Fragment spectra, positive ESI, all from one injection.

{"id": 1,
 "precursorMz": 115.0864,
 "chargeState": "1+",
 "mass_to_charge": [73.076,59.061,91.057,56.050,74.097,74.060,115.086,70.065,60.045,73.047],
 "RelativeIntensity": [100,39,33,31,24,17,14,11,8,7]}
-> Likely formula C5H10N2O ([M+H]+, ion C5H11N2O+). RT 3.8 min.
Peak formulas, by exact mass: 56.050 C3H6N+ loss of C2H5NO; 59.061 C2H7N2+ loss of C3H4O; 60.045 C2H6NO+ loss of C3H5N; 70.065 C4H8N+ loss of CH3NO; 73.076 C3H9N2+ loss of C2H2O; 74.060 C3H8NO+ loss of C2H3N; 115.086 C5H11N2O+ (precursor)

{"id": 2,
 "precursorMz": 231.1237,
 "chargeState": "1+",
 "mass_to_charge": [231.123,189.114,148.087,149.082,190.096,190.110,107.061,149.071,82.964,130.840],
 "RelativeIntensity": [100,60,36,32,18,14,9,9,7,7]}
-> Likely formula C12H14N4O ([M+H]+, ion C12H15N4O+). RT 10.6 min.
Peak formulas, by exact mass: 107.061 C6H7N2+; 148.087 C8H10N3+ loss of C4H5NO; 149.071 C8H9N2O+ loss of C4H6N2; 149.082 C7H9N4+ loss of C5H6O; 189.114 C10H13N4+ loss of C2H2O; 190.096 C10H12N3O+ loss of C2H3N; 231.123 C12H15N4O+ (precursor)

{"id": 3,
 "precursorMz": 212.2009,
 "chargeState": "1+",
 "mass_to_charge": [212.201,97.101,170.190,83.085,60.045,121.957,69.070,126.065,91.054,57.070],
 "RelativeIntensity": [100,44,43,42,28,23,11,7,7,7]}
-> Ion formula C13H26NO+; adduct and structure open. RT 4.7 min.
Peak formulas, by exact mass: 57.070 C4H9+; 60.045 C2H6NO+; 69.070 C5H9+; 83.085 C6H11+; 91.054 C7H7+; 97.101 C7H13+; 170.190 C11H24N+ loss of C2H2O; 212.201 C13H26NO+ (precursor)

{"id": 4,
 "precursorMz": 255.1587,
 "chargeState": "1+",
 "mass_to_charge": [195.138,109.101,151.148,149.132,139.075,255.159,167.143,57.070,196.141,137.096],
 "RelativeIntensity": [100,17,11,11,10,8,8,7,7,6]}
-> Ion formula C14H23O4+; adduct and structure open. RT 10.4 min.
Peak formulas, by exact mass: 57.070 C4H9+; 109.101 C8H13+; 137.096 C9H13O+; 139.075 C8H11O2+; 149.132 C11H17+; 151.148 C11H19+; 167.143 C11H19O+ loss of C3H4O3; 195.138 C12H19O2+ loss of C2H4O2; 255.159 C14H23O4+ (precursor)

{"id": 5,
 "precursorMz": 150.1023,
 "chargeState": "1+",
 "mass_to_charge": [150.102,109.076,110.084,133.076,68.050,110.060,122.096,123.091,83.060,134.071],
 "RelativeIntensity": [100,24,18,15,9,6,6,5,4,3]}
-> Ion formula C8H12N3+; adduct and structure open. RT 4.1 min.
Peak formulas, by exact mass: 68.050 C4H6N+ loss of C4H6N2; 83.060 C4H7N2+ loss of C4H5N; 109.076 C6H9N2+ loss of C2H3N; 123.091 C7H11N2+ loss of HCN; 133.076 C8H9N2+ loss of NH3; 134.071 C7H8N3+ loss of CH4; 150.102 C8H12N3+ (precursor)

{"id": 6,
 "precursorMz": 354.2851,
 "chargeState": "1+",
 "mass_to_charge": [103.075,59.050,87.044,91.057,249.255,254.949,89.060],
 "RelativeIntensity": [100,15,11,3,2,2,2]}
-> Likely formula C17H36O6 ([M+NH4]+, ion C17H40NO6+). RT 4.8 min.
Chance of each structure for C17H36O6 [M+NH4]+: CCCCOCCOCCOCOCCOCCOCCCC (0.24); not listed (0.76)
Peak formulas, by exact mass: 59.050 C3H7O+; 87.044 C4H7O2+; 103.075 C5H11O2+

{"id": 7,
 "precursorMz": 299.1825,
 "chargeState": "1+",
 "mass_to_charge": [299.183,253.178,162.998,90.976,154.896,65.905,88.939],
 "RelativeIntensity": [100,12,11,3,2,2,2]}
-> Unassigned. RT 5.2 min.

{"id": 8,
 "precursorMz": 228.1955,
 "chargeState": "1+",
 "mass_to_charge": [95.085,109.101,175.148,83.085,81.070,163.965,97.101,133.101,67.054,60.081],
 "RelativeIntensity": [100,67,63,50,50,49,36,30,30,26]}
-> Ion formula C13H26NO2+; adduct and structure open. RT 10.4 min.
Peak formulas, by exact mass: 60.081 C3H10N+; 67.054 C5H7+; 81.070 C6H9+; 83.085 C6H11+; 95.085 C7H11+; 97.101 C7H13+; 109.101 C8H13+; 133.101 C10H13+ loss of C3H13NO2; 175.148 C13H19+ loss of 2 H2O + NH3

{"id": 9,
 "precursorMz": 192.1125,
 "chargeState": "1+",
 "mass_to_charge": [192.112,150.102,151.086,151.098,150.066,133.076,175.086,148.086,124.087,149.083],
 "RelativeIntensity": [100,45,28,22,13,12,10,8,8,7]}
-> Ion formula C10H14N3O+; adduct and structure open. RT 4.1 min.
Peak formulas, by exact mass: 124.087 C6H10N3+ loss of C4H4O; 133.076 C8H9N2+ loss of C2H5NO; 148.086 C8H10N3+ loss of C2H4O; 150.066 C7H8N3O+ loss of C3H6; 150.102 C8H12N3+ loss of C2H2O; 151.086 C8H11N2O+ loss of C2H3N; 175.086 C10H11N2O+ loss of NH3; 192.112 C10H14N3O+ (precursor)

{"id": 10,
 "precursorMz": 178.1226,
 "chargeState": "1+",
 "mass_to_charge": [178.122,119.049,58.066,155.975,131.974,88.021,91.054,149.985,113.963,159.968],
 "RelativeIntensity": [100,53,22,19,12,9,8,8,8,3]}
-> Ion formula C11H16NO+; adduct and structure open. RT 9.8 min.
Chance of each structure for C11H16NO [M]+: (2-formylphenyl)methyl-trimethylazanium, C[N+](C)(C)Cc1ccccc1C=O (0.29); (3-formylphenyl)methyl-trimethylazanium, C[N+](C)(C)Cc1cccc(C=O)c1 (0.23); trimethyl(phenacyl)azanium, C[N+](C)(C)CC(=O)c1ccccc1 (0.12); (4-formylphenyl)methyl-trimethylazanium, C[N+](C)(C)Cc1ccc(C=O)cc1 (0.04); not listed (0.32)
Peak formulas, by exact mass: 58.066 C3H8N+; 91.054 C7H7+ loss of C4H9NO; 119.049 C8H7O+ loss of C3H9N; 178.122 C11H16NO+ (precursor)

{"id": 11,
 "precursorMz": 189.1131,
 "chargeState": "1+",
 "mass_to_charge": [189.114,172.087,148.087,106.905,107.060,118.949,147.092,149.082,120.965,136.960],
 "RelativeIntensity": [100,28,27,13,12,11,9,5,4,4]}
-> Ion formula C10H13N4+; adduct and structure open. RT 4.4 min.
Peak formulas, by exact mass: 107.060 C6H7N2+ loss of C4H6N2; 147.092 C9H11N2+ loss of CH2N2; 148.087 C8H10N3+ loss of C2H3N; 149.082 C7H9N4+ loss of C3H4; 172.087 C10H10N3+ loss of NH3; 189.114 C10H13N4+ (precursor)

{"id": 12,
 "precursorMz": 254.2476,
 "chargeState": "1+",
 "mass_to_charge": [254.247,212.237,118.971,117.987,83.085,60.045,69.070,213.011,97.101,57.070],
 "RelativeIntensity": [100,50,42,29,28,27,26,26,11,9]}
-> Ion formula C16H32NO+; adduct and structure open. RT 5.3 min.
Chance of each structure: N-(3-hydroxytetradecan-2-yl)acetamide, CCCCCCCCCCCC(O)C(C)NC(C)=O as [M+H-H2O]+ (0.24); N-[(Z)-tetradec-9-enyl]acetamide, CCCCC=CCCCCCCCCNC(C)=O as [M+H]+ (0.15); not listed (0.61)
Peak formulas, by exact mass: 57.070 C4H9+; 60.045 C2H6NO+; 69.070 C5H9+; 83.085 C6H11+; 97.101 C7H13+; 212.237 C14H30N+ loss of C2H2O; 254.247 C16H32NO+ (precursor)

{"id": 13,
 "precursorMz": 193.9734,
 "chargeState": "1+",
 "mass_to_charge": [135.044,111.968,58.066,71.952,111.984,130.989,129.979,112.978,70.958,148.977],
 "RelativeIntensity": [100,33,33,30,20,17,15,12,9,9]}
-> Unknown. RT 6.4 min.

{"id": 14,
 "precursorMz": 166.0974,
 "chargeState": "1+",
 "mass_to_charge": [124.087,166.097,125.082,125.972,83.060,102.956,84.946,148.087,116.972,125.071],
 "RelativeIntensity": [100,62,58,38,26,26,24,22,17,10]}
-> Likely formula C8H11N3O ([M+H]+, ion C8H12N3O+). RT 3.9 min.
Chance of each structure for C8H11N3O [M+H]+: N-(4,6-dimethylpyrimidin-2-yl)acetamide, CC(=O)Nc1nc(C)cc(C)n1 (0.08); N-(2,6-dimethylpyrimidin-4-yl)acetamide, CC(=O)Nc1cc(C)nc(C)n1 (in silico) (0.04); 1-(4,6-dimethyl-1,3,5-triazin-2-yl)propan-2-one, CC(=O)Cc1nc(C)nc(C)n1 (0.04); not listed (0.84)
Peak formulas, by exact mass: 83.060 C4H7N2+ loss of C4H5NO; 124.087 C6H10N3+ loss of C2H2O; 125.071 C6H9N2O+ loss of C2H3N; 148.087 C8H10N3+ loss of H2O; 166.097 C8H12N3O+ (precursor)

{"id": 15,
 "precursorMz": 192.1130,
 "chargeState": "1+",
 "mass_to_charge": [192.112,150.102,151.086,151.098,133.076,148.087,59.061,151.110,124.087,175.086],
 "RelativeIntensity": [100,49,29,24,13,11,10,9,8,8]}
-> Ion formula C10H14N3O+; adduct and structure open. RT 4.6 min.
Peak formulas, by exact mass: 59.061 C2H7N2+; 124.087 C6H10N3+ loss of C4H4O; 133.076 C8H9N2+ loss of C2H5NO; 148.087 C8H10N3+ loss of C2H4O; 150.102 C8H12N3+ loss of C2H2O; 151.086 C8H11N2O+ loss of C2H3N; 175.086 C10H11N2O+ loss of NH3; 192.112 C10H14N3O+ (precursor)

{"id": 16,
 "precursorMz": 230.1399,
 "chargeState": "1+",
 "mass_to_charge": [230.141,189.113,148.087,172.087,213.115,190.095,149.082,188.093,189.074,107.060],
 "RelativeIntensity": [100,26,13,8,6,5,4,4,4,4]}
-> Ion formula C12H16N5+; adduct and structure open. RT 5.8 min.
Peak formulas, by exact mass: 107.060 C6H7N2+; 148.087 C8H10N3+ loss of C4H6N2; 149.082 C7H9N4+ loss of C5H7N; 172.087 C10H10N3+ loss of C2H6N2; 188.093 C9H10N5+ loss of C3H6; 189.113 C10H13N4+ loss of C2H3N; 230.141 C12H16N5+ (precursor)

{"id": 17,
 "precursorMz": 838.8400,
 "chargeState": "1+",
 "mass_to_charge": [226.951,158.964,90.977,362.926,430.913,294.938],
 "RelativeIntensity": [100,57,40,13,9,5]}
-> Not annotated. RT 5.8 min.

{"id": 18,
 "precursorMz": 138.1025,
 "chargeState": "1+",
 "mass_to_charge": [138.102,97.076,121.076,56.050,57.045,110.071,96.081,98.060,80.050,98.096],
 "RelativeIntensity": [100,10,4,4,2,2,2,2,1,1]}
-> Ion formula C7H12N3+; adduct and structure open. RT 5.8 min.
Peak formulas, by exact mass: 56.050 C3H6N+ loss of C4H6N2; 57.045 C2H5N2+ loss of C5H7N; 80.050 C5H6N+ loss of C2H6N2; 96.081 C6H10N+ loss of CH2N2; 97.076 C5H9N2+ loss of C2H3N; 98.096 C6H12N+ loss of CN2; 110.071 C5H8N3+ loss of C2H4; 121.076 C7H9N2+ loss of NH3; 138.102 C7H12N3+ (precursor)

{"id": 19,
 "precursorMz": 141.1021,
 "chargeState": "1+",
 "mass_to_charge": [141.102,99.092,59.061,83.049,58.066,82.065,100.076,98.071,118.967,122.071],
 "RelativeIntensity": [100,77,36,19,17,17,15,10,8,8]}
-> Ion formula C7H13N2O+; adduct and structure open. RT 5.8 min.
Peak formulas, by exact mass: 58.066 C3H8N+ loss of C4H5NO; 59.061 C2H7N2+ loss of C5H6O; 82.065 C5H8N+ loss of C2H5NO; 83.049 C5H7O+ loss of C2H6N2; 99.092 C5H11N2+ loss of C2H2O; 100.076 C5H10NO+ loss of C2H3N; 141.102 C7H13N2O+ (precursor)

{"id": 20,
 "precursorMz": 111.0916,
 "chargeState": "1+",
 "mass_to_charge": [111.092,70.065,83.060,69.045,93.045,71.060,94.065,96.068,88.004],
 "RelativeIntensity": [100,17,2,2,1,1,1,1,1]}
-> Ion formula C6H11N2+; adduct and structure open. RT 5.8 min.
Peak formulas, by exact mass: 69.045 C3H5N2+ loss of C3H6; 70.065 C4H8N+ loss of C2H3N; 71.060 C3H7N2+ loss of C3H4; 83.060 C4H7N2+ loss of C2H4; 94.065 C6H8N+ loss of NH3; 111.092 C6H11N2+ (precursor)

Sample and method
Acquired on: Q Exactive
Run type: blank
Method: C18 RP-UHPLC positive, Q Exactive
Data set: cheese cultures - Jan 2018
